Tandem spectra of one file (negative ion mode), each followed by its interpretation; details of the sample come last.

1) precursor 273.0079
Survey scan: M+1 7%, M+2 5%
96.958 | 5% HO4S-; 149.060 | 8% C9H9O2-; 178.026 | 9%; 193.050 | 100% C10H9O4- (SO3 lost); 194.053 | 6%
ID: Likely formula C10H10O7S ([M-H]-, ion C10H9O7S-). Likely class: Cinnamic acids and derivatives. Retention time: 2.1 min. Collision energy 30.
Candidates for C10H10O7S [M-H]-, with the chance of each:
- ferulic acid 4-sulfate, COc1cc(C=CC(=O)O)ccc1OS(=O)(=O)O (48%)
- Isoferulic acid 3-sulfate, COc1ccc(C=CC(=O)O)cc1OS(=O)(=O)O (9%)
- something else (43%)

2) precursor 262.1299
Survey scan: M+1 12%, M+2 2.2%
101.023 | 18% C4H5O3-; 130.086 | 100% C6H12NO2-
ID: Likely formula C11H21NO6 ([M-H]-, ion C11H20NO6-). Likely class: Carboxylic acids and derivatives. Retention time: 3.1 min. Collision energy 30.
Candidates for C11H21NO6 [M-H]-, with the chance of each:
- CC(C)CC(NCC(=O)C(O)C(O)CO)C(=O)O (12%)
- CCC(C)C(NCC(=O)C(O)C(O)CO)C(=O)O (5%)
- something else (83%)

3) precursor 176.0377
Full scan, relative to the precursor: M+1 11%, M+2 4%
74.023 | 8% C2H4NO2-; 84.044 | 14% C4H6NO- (C2H4O2S lost); 98.023 | 5% C4H4NO2- (C2H6OS lost); 128.034 | 100% C5H6NO3- (CH4S lost); 129.038 | 4%; 146.960 | 6%; 176.036 | 8% C6H10NO3S- (precursor)
ID: Likely formula C6H11NO3S ([M-H]-, ion C6H10NO3S-). Likely class: Carboxylic acids and derivatives. Retention time: 2.1 min. Collision energy 30.
Candidates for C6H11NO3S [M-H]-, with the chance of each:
- 2-(3-methylsulfanylpropanoylamino)acetic acid, CSCCC(=O)NCC(=O)O (in silico) (19%)
- N-formyl-l-methionine, CSCCC(NC=O)C(=O)O (9%)
- something else (72%)

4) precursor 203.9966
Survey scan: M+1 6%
96.959 | 12% HO4S-; 124.039 | 100% C6H6NO2- (SO3 lost); 125.042 | 6%; 135.030 | 9%; 203.997 | 59% C6H6NO5S- (precursor)
ID: Likely formula C6H7NO5S ([M-H]-, ion C6H6NO5S-). Likely class: Organic sulfuric acids and derivatives. Retention time: 2.1 min. Collision energy 30.
Candidates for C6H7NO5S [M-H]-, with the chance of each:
- (3-amino-5-hydroxyphenyl) hydrogen sulfate, Nc1cc(O)cc(OS(=O)(=O)O)c1 (13%)
- (5-amino-2-hydroxyphenyl) hydrogen sulfate, Nc1ccc(O)c(OS(=O)(=O)O)c1 (10%)
- (2-amino-3-hydroxyphenyl) hydrogen sulfate, Nc1c(O)cccc1OS(=O)(=O)O (6%)
- something else (71%)

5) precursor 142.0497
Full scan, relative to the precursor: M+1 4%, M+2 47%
57.038 | 2%; 85.028 | 4% C4H5O2- (C2H3NO lost); 97.028 | 2% C5H5O2- (CH3NO lost); 97.929 | 5%; 98.023 | 13% C4H4NO2- (C2H4O lost); 98.060 | 2% C5H8NO- (CO2 lost); 99.043 | 5% C5H7O2- (HNCO lost); 99.924 | 3%; 100.039 | 12% C4H6NO2- (C2H2O lost); 142.050 | 100% C6H8NO3- (precursor)
ID: The ion is C6H8NO3-. Retention time: 3.0 min. Collision energy 30.

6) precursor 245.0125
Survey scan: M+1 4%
79.956 | 8%; 119.049 | 5% C8H7O-; 130.085 | 4%; 158.978 | 5%; 165.055 | 88% C9H9O3- (SO3 lost); 216.072 | 27%; 216.969 | 9%; 217.074 | 5%; 245.013 | 100%
ID: Likely formula C9H10O6S ([M-H]-, ion C9H9O6S-). Likely class: Phenylpropanoic acids. Retention time: 2.9 min. Collision energy 30.
Candidates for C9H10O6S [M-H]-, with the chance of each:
- 3-[4-(sulfooxy)phenyl]propanoic acid, O=C(O)CCc1ccc(OS(=O)(=O)O)cc1 (7%)
- 3-(3-Hydroxyphenyl)propionic acid sulfate, O=C(O)CCc1cccc(OS(=O)(=O)O)c1 (4%)
- something else (89%)

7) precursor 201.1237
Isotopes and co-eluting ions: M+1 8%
74.023 | 53% C2H4NO2-; 100.089 | 5%; 130.086 | 46% C6H12NO2- (C3H5NO lost); 150.172 | 4%; 157.134 | 9% C8H17N2O- (CO2 lost); 201.125 | 100% C9H17N2O3- (precursor)
ID: Likely formula C9H18N2O3 ([M-H]-, ion C9H17N2O3-). Retention time: 3.2 min. Collision energy 30.
Candidates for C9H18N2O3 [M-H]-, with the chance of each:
- Ala-Leu, CC(C)CC(NC(=O)C(C)N)C(=O)O (10%)
- something else (90%)

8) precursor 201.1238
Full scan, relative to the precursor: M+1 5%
74.023 | 58% C2H4NO2-; 82.028 | 4% C4H4NO-; 88.039 | 7% C3H6NO2-; 110.023 | 21% C5H4NO2- (C4H13NO lost); 112.039 | 3% C5H6NO2- (C4H11NO lost); 112.075 | 2% C6H10NO- (C3H7NO2 lost); 114.054 | 7% C5H8NO2- (C4H9NO lost); 128.016 | 3%; 128.034 | 3% C5H6NO3- (C4H11N lost); 131.081 | 16% C5H11N2O2- (C4H6O lost); 141.102 | 9% C7H13N2O- (C2H4O2 lost); 156.077 | 18%; 156.101 | 3% C8H14NO2- (CH3NO lost); 157.133 | 7% C8H17N2O- (CO2 lost); 170.093 | 3%; 201.124 | 100% C9H17N2O3- (precursor)
ID: The ion is C9H17N2O3-. Likely class: Carboxylic acids and derivatives. Retention time: 2.1 min. Collision energy 30.

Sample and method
Source: Mus musculus
Instrument: Thermo Q Exactive Orbitrap
Preparation in this study: 20 mg kidney homogenized in cold methanol with 2-chlorophenylalanine, filtered; HSS T3 reversed-phase UPLC, Q Exactive Orbitrap, positive and negative modes.
Material: kidney
Time: day 21 after surgery
Treatment: sham surgery
Strain: C57BL/6
Method: negative mode
Dataset: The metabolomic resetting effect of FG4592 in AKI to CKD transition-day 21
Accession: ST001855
